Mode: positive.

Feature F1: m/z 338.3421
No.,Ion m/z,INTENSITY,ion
1,57.070,15,C4H9+
2,69.070,16,C5H9+
3,71.086,10,C5H11+
4,81.070,19,C6H9+
5,83.086,25,C6H11+
6,85.101,8,C6H13+
7,95.086,19,C7H11+
8,97.065,5,C6H9O+
9,97.101,25,C7H13+
10,100.076,11,C5H10NO+
11,107.086,6,C8H11+
12,109.101,11,C8H13+
13,111.117,16,C8H15+
14,114.091,8,C6H12NO+
15,121.101,10,C9H13+
16,123.117,7,C9H15+
17,125.133,8,C9H17+
18,128.107,9,C7H14NO+
19,135.117,14,C10H15+
20,142.123,7,C8H16NO+
21,149.132,12,C11H17+
22,163.148,8,C12H19+
23,177.164,6,C13H21+
24,205.195,6,
25,212.201,4,C13H26NO+
26,303.305,27,C22H39+ (loss of H2O + NH3)
27,321.315,34,C22H41O+ (loss of NH3)
28,338.342,100,precursor
-> Lipid FA 22:1 amide (C22H43NO, [M+H]+), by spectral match. Double-bond position and branching are not determined. (fatty acid amide).

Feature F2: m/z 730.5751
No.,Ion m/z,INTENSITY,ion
1,100.068,8,
2,178.788,11,
3,188.920,10,
4,215.807,9,
5,274.885,11,
6,311.257,11,C19H35O3+
7,339.291,100,C21H39O3+
8,392.292,44,C20H43NO4P+
9,469.277,10,
10,494.296,9,
11,541.195,11,
-> The ion is C41H81NO7P+. Likely class: Glycerophospholipids.

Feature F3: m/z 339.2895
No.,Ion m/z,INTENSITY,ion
1,55.055,2,C4H7+
2,57.034,5,C3H5O+
3,57.070,5,C4H9+
4,67.054,7,C5H7+
5,69.070,13,C5H9+
6,71.086,8,C5H11+
7,81.070,9,C6H9+
8,83.086,15,C6H11+
9,85.101,5,C6H13+
10,95.086,16,C7H11+
11,97.065,2,C6H9O+
12,97.101,13,C7H13+
13,107.086,2,C8H11+
14,109.101,10,C8H13+
15,111.081,2,C7H11O+
16,111.117,5,C8H15+
17,121.102,8,C9H13+
18,123.117,3,C9H15+
19,125.096,1,C8H13O+
20,135.117,10,C10H15+
21,139.112,2,C9H15O+
22,149.133,6,C11H17+
23,163.148,2,C12H19+
24,247.242,2,C18H31+ (loss of C3H8O3)
25,265.253,8,C18H33O+ (loss of C3H6O2)
26,304.307,5,
27,322.320,4,
28,339.290,100,precursor
-> The ion is C21H39O3+. Likely class: Glycerolipids. May be an in-source fragment.

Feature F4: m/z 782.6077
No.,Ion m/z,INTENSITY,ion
1,69.062,15,
2,71.086,15,C5H11+
3,74.924,14,
4,81.070,18,C6H9+
5,191.135,17,
6,391.321,100,C25H43O3+
7,419.353,24,C27H47O3+
8,530.881,16,
9,641.585,26,C43H77O3+
-> The ion is C45H85NO7P+. Likely class: Glycerophospholipids.

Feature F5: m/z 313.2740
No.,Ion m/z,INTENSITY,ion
1,50.994,2,
2,57.034,5,C3H5O+
3,57.070,20,C4H9+
4,71.086,13,C5H11+
5,81.070,4,C6H9+
6,83.086,5,C6H11+
7,85.101,5,C6H13+
8,95.086,13,C7H11+
9,97.101,2,C7H13+
10,109.101,4,C8H13+
11,176.807,2,
12,257.247,11,C16H33O2+ (loss of C3H4O)
13,292.187,3,
14,296.237,3,
15,313.274,100,precursor
-> The ion is C19H37O3+. Likely class: Glycerolipids.

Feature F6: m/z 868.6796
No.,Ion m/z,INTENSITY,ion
1,184.074,100,C5H15NO4P+
2,207.998,15,
3,661.608,2,
-> Level 3: PC 42:3 | C50H94NO8P | [M+H]+.

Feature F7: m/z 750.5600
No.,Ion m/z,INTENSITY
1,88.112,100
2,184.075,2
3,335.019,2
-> Not annotated.

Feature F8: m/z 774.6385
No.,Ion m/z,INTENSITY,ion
1,184.073,100,C5H15NO4P+
2,454.189,2,
3,633.581,9,C41H77O4+
4,768.825,2,
5,774.642,4,precursor
-> Lipid: PC O-36:1 (C44H88NO7P, [M+H]+).

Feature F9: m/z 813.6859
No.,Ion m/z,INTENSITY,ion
1,86.096,2,
2,184.073,100,C5H15NO4P+
-> Ion C47H94N2O6P+, likely [M+H]+ of C47H93N2O6P; structure open. Likely class: Sphingolipids.

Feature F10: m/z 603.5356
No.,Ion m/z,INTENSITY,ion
1,53.041,2,
2,55.055,3,C4H7+
3,57.070,4,C4H9+
4,67.054,11,C5H7+
5,69.070,10,C5H9+
6,75.024,2,
7,79.054,3,C6H7+
8,81.070,16,C6H9+
9,83.086,18,C6H11+
10,89.016,2,
11,95.086,17,C7H11+
12,95.903,2,
13,97.101,14,C7H13+
14,107.086,4,C8H11+
15,109.101,13,C8H13+
16,111.117,5,C8H15+
17,121.101,11,C9H13+
18,123.117,4,C9H15+
19,135.117,10,C10H15+
20,149.133,3,C11H17+
21,185.919,2,
22,247.241,4,
23,265.252,13,C18H33O+
24,371.359,3,
25,603.535,100,precursor
-> The ion is C39H71O4+. Likely class: Glycerolipids.

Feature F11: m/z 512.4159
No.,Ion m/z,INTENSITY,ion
1,57.070,6,C4H9+
2,89.060,82,C4H9O2+
3,133.086,100,C6H13O3+
4,134.061,8,
5,159.013,7,C2H7O8+
6,161.141,7,
7,177.113,35,C8H17O4+
8,206.127,7,
9,239.149,9,C10H23O6+
10,256.263,16,C16H34NO+
11,327.201,71,C14H31O8+
12,396.792,12,
13,489.783,10,
-> Ion C26H58NO8+, likely [M+NH4]+ of C26H54O8; structure open. Likely class: Organooxygen compounds.
Structure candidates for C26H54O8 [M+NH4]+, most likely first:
- Dodecylheptaglycol, CCCCCCCCCCCCOCCOCCOCCOCCOCCOCCOCCO, p=0.30
- CCCCCCCCCCC(C)OCCOCCOCCOCCOCCOCCOCCO (in silico), p=0.05
- something else, p=0.65

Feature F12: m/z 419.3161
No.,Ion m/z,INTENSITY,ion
1,57.070,31,C4H9+
2,71.086,97,C5H11+
3,84.046,3,
4,85.101,61,C6H13+
5,87.045,3,
6,96.855,3,
7,126.984,3,
8,127.148,4,
9,149.023,100,C8H5O3+
10,167.034,4,
11,176.096,3,
12,177.090,4,
13,207.099,8,
-> Best formula C26H42O4 as [M+H]+; not identified further.

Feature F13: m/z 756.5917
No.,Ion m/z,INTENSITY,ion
1,59.050,4,
2,95.085,6,C7H11+
3,121.102,5,C9H13+
4,131.126,4,
5,197.016,5,
6,307.302,5,
7,337.275,8,C21H37O3+
8,365.306,100,C23H41O3+
9,392.290,20,
10,483.368,9,
11,550.317,7,
12,608.211,5,
-> The ion is C43H83NO7P+. Likely class: Glycerophospholipids.

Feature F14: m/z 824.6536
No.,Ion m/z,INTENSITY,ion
1,184.074,100,C5H15NO4P+
2,271.242,3,
3,395.352,15,C25H47O3+
4,683.482,3,
5,683.595,28,
6,824.654,2,precursor
-> ether phosphatidylcholine; PC O-40:4; C48H90NO7P; [M+H]+.

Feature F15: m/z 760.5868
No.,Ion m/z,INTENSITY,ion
1,59.050,2,
2,184.073,100,C5H15NO4P+
3,740.742,2,
-> phosphatidylcholine; PC 34:1; C42H82NO8P; [M+H]+.

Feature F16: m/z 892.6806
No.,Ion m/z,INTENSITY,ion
1,184.073,100,C5H15NO4P+
2,215.167,4,
3,230.251,4,
4,436.818,4,
5,887.323,5,
-> PC 44:5, C52H94NO8P, [M+H]+; phosphatidylcholine by its class-specific fragments. Only the total of carbons and double bonds is known.

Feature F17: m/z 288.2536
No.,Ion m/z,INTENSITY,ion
1,70.065,2,C4H8N+
2,88.076,41,C4H10NO+
3,106.086,100,C4H12NO2+
4,227.200,19,C14H27O2+ (loss of C2H7NO)
5,270.245,2,
6,288.254,28,precursor
-> Lauryl diethanolamide, C16H33NO3, [M+H]+, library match (level 2). SMILES CCCCCCCCCCCC(=O)N(CCO)CCO The spectrum does not place double bonds or branches. Belongs to Lipids and lipid-like molecules > Fatty Acyls.

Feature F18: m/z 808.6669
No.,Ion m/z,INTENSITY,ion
1,262.253,100,C18H32N+
2,264.269,21,C18H34N+
3,370.152,10,
4,472.885,10,
5,499.297,10,
6,628.598,37,
7,633.521,10,
8,646.605,10,
9,685.051,10,
-> Ion C48H90NO8+, likely [M+H]+ of C48H89NO8; structure open. Likely class: Sphingolipids.

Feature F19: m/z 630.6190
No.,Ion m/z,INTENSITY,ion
1,60.954,9,
2,235.875,11,
3,312.100,11,
4,390.374,13,C26H48NO+
5,519.517,12,
6,612.608,100,C42H78NO+ (loss of H2O)
7,630.618,27,precursor
-> The ion is C42H80NO2+.

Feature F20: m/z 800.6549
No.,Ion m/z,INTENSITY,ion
1,184.074,100,C5H15NO4P+
2,236.237,6,C16H30N+
3,264.269,8,C18H34N+
4,602.585,4,C40H76NO2+
5,659.588,8,
-> ether phosphatidylcholine; PC O-38:2; C46H90NO7P; [M+H]+.

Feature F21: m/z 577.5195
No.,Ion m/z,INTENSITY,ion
1,55.055,1,C4H7+
2,57.070,15,C4H9+
3,67.054,6,C5H7+
4,69.070,8,C5H9+
5,71.086,15,C5H11+
6,81.070,18,C6H9+
7,83.086,16,C6H11+
8,85.065,1,C5H9O+
9,85.101,11,C6H13+
10,95.086,24,C7H11+
11,97.101,13,C7H13+
12,109.101,16,C8H13+
13,111.117,4,C8H15+
14,121.101,6,C9H13+
15,123.117,9,C9H15+
16,125.132,1,C9H17+
17,135.117,8,C10H15+
18,137.133,4,C10H17+
19,149.133,2,C11H17+
20,151.148,4,C11H19+
21,165.164,1,C12H21+
22,179.022,1,
23,221.227,1,C16H29+
24,239.237,11,C16H31O+
25,247.242,2,C18H31+
26,265.253,11,C18H33O+
27,358.898,1,
28,577.519,100,precursor
-> The ion is C37H69O4+. Likely class: Glycerolipids.

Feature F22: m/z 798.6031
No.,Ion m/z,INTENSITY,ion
1,71.086,6,C5H11+
2,96.018,4,
3,96.893,4,
4,103.062,4,
5,184.073,64,C5H15NO4P+
6,223.182,5,
7,332.295,7,C22H38NO+
8,358.675,5,
9,369.336,70,C23H45O3+
10,419.231,6,
11,527.907,5,
12,653.321,6,
13,657.580,100,C43H77O4+
14,701.709,5,
-> The ion is C45H85NO8P+. Likely class: Glycerophospholipids.

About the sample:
Organism or sample type: Homo sapiens
MS platform: Thermo Q Exactive Orbitrap
Preparation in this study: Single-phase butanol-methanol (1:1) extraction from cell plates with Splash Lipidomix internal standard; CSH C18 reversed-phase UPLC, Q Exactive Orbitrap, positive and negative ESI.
Run details: extract: butanol-methanol (1:1); material: LNCaP AI cells; method: positive polarity, reversed-phase C18; strain: LNCaP AI; chromatography: Reversed phase; Acquity CSH C18 (100 x 2.1mm, 1.7um)
Dataset: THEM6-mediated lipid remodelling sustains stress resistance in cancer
